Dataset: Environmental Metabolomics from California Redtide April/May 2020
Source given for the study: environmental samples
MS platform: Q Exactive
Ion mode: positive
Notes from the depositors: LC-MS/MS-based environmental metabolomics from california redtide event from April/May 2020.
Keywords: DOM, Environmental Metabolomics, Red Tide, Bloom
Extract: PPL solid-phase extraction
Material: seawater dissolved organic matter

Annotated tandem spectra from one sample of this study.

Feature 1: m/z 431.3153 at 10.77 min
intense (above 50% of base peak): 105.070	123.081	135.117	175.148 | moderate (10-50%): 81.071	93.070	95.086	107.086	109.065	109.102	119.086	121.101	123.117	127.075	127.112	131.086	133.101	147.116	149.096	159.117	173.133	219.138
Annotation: Ion formula C27H43O4+; adduct and structure open. Confidence 1.00.
Peak assignments: 81.071 C6H9+; 93.070 C7H9+; 95.086 C7H11+; 105.070 C8H9+; 107.086 C8H11+; 109.065 C7H9O+; 109.102 C8H13+; 119.086 C9H11+; 121.101 C9H13+; 123.081 C8H11O+; 123.117 C9H15+; 127.075 C7H11O2+; 127.112 C8H15O+; 131.086 C10H11+; 133.101 C10H13+; 135.117 C10H15+; 147.116 C11H15+; 149.096 C10H13O+; 159.117 C12H15+; 173.133 C13H17+; 175.148 C13H19+; 219.138 C14H19O2+

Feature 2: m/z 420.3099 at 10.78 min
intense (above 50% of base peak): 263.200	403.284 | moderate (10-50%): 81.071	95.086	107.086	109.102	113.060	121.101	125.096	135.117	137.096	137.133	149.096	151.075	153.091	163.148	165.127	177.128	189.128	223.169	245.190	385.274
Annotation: Ion formula C25H42NO4+; adduct and structure open. Confidence 0.98.
Peak assignments: 81.071 C6H9+; 95.086 C7H11+; 107.086 C8H11+; 109.102 C8H13+; 113.060 C6H9O2+; 121.101 C9H13+; 125.096 C8H13O+; 135.117 C10H15+; 137.096 C9H13O+; 137.133 C10H17+; 149.096 C10H13O+; 151.075 C9H11O2+; 153.091 C9H13O2+; 163.148 C12H19+; 165.127 C11H17O+; 177.128 C12H17O+; 189.128 C13H17O+; 223.169 C14H23O2+; 245.190 C17H25O+; 263.200 C17H27O2+; 385.274 C25H37O3+; 403.284 C25H39O4+

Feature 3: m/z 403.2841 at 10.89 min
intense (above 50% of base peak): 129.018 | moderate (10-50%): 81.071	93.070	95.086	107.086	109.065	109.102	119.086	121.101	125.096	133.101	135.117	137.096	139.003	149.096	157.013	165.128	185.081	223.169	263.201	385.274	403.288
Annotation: Ion formula probably C25H39O4+. Confidence 0.82.
Peak assignments: 81.071 C6H9+; 93.070 C7H9+; 95.086 C7H11+; 107.086 C8H11+; 109.065 C7H9O+; 109.102 C8H13+; 119.086 C9H11+; 121.101 C9H13+; 125.096 C8H13O+; 129.018 C5H5O4+; 133.101 C10H13+; 135.117 C10H15+; 137.096 C9H13O+; 149.096 C10H13O+; 165.128 C11H17O+; 185.081 C9H13O4+; 223.169 C14H23O2+; 263.201 C17H27O2+; 385.274 C25H37O3+; 403.288 C25H39O4+ precursor

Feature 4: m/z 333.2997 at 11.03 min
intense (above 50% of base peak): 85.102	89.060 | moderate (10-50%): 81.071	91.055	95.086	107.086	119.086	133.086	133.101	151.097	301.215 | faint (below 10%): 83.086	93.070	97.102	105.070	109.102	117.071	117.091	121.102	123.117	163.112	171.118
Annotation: C19H41O4+; most likely C19H40O4 as [M+H]+. No structure assigned. Class: Organooxygen compounds. Confidence 0.94.
Peak assignments: 81.071 C6H9+; 83.086 C6H11+; 85.102 C6H13+; 91.055 C7H7+; 93.070 C7H9+; 95.086 C7H11+; 97.102 C7H13+; 105.070 C8H9+; 107.086 C8H11+; 109.102 C8H13+; 117.091 C6H13O2+; 119.086 C9H11+; 121.102 C9H13+; 123.117 C9H15+; 133.101 C10H13+; 151.097 C6H15O4+
Possible structures for C19H40O4 [M+H]+ (probability): 2-[2-(2-tridecoxyethoxy)ethoxy]ethanol, CCCCCCCCCCCCCOCCOCCOCCO (0.51); something else (0.49)

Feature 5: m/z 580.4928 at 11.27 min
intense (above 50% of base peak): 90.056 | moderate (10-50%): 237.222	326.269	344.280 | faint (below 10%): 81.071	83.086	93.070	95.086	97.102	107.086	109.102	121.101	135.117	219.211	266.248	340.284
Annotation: Ion formula C35H66NO5+; adduct and structure open. Class: Carboxylic acids and derivatives. Confidence 1.00.
Peak assignments: 81.071 C6H9+; 83.086 C6H11+; 90.056 C3H8NO2+; 95.086 C7H11+; 97.102 C7H13+; 107.086 C8H11+; 121.101 C9H13+; 135.117 C10H15+; 237.222 C16H29O+; 266.248 C17H32NO+; 326.269 C19H36NO3+; 340.284 C20H38NO3+; 344.280 C19H38NO4+

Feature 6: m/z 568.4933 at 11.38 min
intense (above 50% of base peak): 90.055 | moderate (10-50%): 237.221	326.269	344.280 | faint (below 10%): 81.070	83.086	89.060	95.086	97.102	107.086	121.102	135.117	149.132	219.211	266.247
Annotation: Ion formula C34H66NO5+; adduct and structure open. Class: Carboxylic acids and derivatives. Confidence 1.00.
Peak assignments: 81.070 C6H9+; 83.086 C6H11+; 90.055 C3H8NO2+; 95.086 C7H11+; 97.102 C7H13+; 121.102 C9H13+; 135.117 C10H15+; 219.211 C16H27+; 237.221 C16H29O+; 266.247 C17H32NO+; 326.269 C19H36NO3+; 344.280 C19H38NO4+

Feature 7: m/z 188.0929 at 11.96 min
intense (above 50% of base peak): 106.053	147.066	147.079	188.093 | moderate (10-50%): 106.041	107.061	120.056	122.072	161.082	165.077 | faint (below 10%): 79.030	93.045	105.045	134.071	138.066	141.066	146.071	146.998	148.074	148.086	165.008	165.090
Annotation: Ion formula C9H10N5+; adduct and structure open. Confidence 0.98.
Peak assignments: 79.030 C4H3N2+; 106.041 C5H4N3+; 106.053 C6H6N2+•; 107.061 C6H7N2+; 120.056 C6H6N3+; 122.072 C6H8N3+; 146.071 C8H8N3+; 147.066 C7H7N4+; 147.079 C8H9N3+•; 148.086 C8H10N3+; 161.082 C8H9N4+; 188.093 C9H10N5+ precursor

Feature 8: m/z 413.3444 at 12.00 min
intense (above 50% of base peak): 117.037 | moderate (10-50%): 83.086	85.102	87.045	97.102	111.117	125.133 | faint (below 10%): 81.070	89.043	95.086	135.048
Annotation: C25H49O2S+; most likely C25H48O2S as [M+H]+. No structure assigned. Class: Fatty Acyls. Confidence 0.94.
Peak assignments: 81.070 C6H9+; 83.086 C6H11+; 85.102 C6H13+; 87.045 C4H7O2+; 89.043 C4H9S+; 97.102 C7H13+; 111.117 C8H15+; 117.037 C5H9OS+; 125.133 C9H17+; 135.048 C5H11O2S+
Possible structures for C25H48O2S [M+H]+ (probability): CSCCCC(=O)OCC=C(C)CCCC(C)CCCC(C)CCCC(C)C (in silico) (0.16); something else (0.84)

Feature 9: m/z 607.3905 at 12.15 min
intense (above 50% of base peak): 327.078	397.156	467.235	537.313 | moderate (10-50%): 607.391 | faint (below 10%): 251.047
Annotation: C38H56O4P+; most likely C38H55O4P as [M+H]+. No structure assigned. Class: Organic phosphoric acids and derivatives. Confidence 0.96.
Peak assignments: 251.047 C12H12O4P+; 327.078 C18H16O4P+; 397.156 C23H26O4P+; 467.235 C28H36O4P+; 537.313 C33H46O4P+; 607.391 C38H56O4P+ precursor
Possible structures for C38H55O4P [M+H]+ (probability): CCC(C)(C)c1ccc(OP(=O)(Oc2ccccc2)Oc2ccc(C(C)(C)CC)cc2C(C)(C)CC)c(C(C)(C)CC)c1 (in silico) (0.11); CCC(C)(C)c1ccc(OP(=O)(Oc2ccc(C(C)(C)CC)cc2)Oc2ccc(C(C)(C)CC)cc2C(C)(C)CC)cc1 (in silico) (0.05); something else (0.84)

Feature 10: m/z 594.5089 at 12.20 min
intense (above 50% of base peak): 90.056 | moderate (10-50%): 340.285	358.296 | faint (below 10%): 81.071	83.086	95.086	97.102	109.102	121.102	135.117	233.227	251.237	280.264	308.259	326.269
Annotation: Ion formula C36H68NO5+; adduct and structure open. Class: Carboxylic acids and derivatives. Confidence 0.99.
Peak assignments: 81.071 C6H9+; 83.086 C6H11+; 90.056 C3H8NO2+; 95.086 C7H11+; 97.102 C7H13+; 121.102 C9H13+; 135.117 C10H15+; 233.227 C17H29+; 326.269 C19H36NO3+; 340.285 C20H38NO3+; 358.296 C20H40NO4+

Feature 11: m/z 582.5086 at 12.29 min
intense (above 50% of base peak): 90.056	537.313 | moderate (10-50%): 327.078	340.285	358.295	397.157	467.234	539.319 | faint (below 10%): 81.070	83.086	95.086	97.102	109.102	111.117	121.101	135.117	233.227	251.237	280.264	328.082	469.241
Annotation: C35H68NO5+; most likely C35H67NO5 as [M+H]+. No structure assigned. Class: Carboxylic acids and derivatives. Confidence 0.94.
Peak assignments: 81.070 C6H9+; 83.086 C6H11+; 90.056 C3H8NO2+; 95.086 C7H11+; 97.102 C7H13+; 109.102 C8H13+; 121.101 C9H13+; 135.117 C10H15+; 233.227 C17H29+; 251.237 C17H31O+; 280.264 C18H34NO+; 340.285 C20H38NO3+; 358.295 C20H40NO4+
Possible structures for C35H67NO5 [M+H]+ (probability): COC(=O)CNC(=O)CC(CCCCCCCCCCCC(C)C)OC(=O)CCCCCCCCCCCC(C)C (in silico) (0.20); something else (0.80)

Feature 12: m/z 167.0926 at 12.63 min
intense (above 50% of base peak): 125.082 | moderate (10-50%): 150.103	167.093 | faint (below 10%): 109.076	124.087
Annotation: C7H11N4O+; most likely C7H10N4O as [M+H]+. No structure assigned. Class: Organonitrogen compounds. Confidence 0.94.
Peak assignments: 109.076 C6H9N2+; 125.082 C5H9N4+; 167.093 C7H11N4O+ precursor
Possible structures for C7H10N4O [M+H]+ (probability): CC(=O)Nc1nc(C)nc(C)n1 (in silico) (0.06); CC(=O)Nc1nnc(C)c(C)n1 (in silico) (0.05); N-[6-(methylamino)pyrimidin-4-yl]acetamide, CNc1cc(NC(C)=O)ncn1 (0.04); something else (0.85)

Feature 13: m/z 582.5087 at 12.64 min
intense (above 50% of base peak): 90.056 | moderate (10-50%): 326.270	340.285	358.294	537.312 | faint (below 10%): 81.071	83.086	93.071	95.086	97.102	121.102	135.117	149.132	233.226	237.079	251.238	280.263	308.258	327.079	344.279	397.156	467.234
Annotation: C35H68NO5+; most likely C35H67NO5 as [M+H]+. No structure assigned. Class: Carboxylic acids and derivatives. Confidence 0.97.
Peak assignments: 81.071 C6H9+; 83.086 C6H11+; 90.056 C3H8NO2+; 95.086 C7H11+; 97.102 C7H13+; 121.102 C9H13+; 135.117 C10H15+; 149.132 C11H17+; 233.226 C17H29+; 308.258 C19H34NO2+; 326.270 C19H36NO3+; 340.285 C20H38NO3+
Possible structures for C35H67NO5 [M+H]+ (probability): COC(=O)CNC(=O)CC(CCCCCCCCCCCC(C)C)OC(=O)CCCCCCCCCCCC(C)C (in silico) (0.20); something else (0.80)

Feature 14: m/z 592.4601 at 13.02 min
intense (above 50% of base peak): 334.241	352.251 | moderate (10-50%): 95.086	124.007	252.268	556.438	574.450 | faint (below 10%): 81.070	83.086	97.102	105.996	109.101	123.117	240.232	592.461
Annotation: C32H66NO6S+; most likely C32H65NO6S as [M+H]+. No structure assigned. Class: Fatty Acyls. Confidence 0.95.
Peak assignments: 81.070 C6H9+; 83.086 C6H11+; 95.086 C7H11+; 97.102 C7H13+; 105.996 C2H4NO2S+; 109.101 C8H13+; 123.117 C9H15+; 124.007 C2H6NO3S+; 252.268 C17H34N+; 334.241 C17H36NO3S+; 352.251 C17H38NO4S+; 574.450 C32H64NO5S+; 592.461 C32H66NO6S+ precursor
Possible structures for C32H65NO6S [M+H]+ (probability): CC(C)CCCCCCCCCCCC(O)C(CS(=O)(=O)O)NC(=O)C(O)CCCCCCCCCCC(C)C (0.12); CCCCCCCCCCCCCCC(O)C(CS(=O)(=O)O)NC(=O)C(O)CCCCCCCCCCCCC (0.03); something else (0.85)
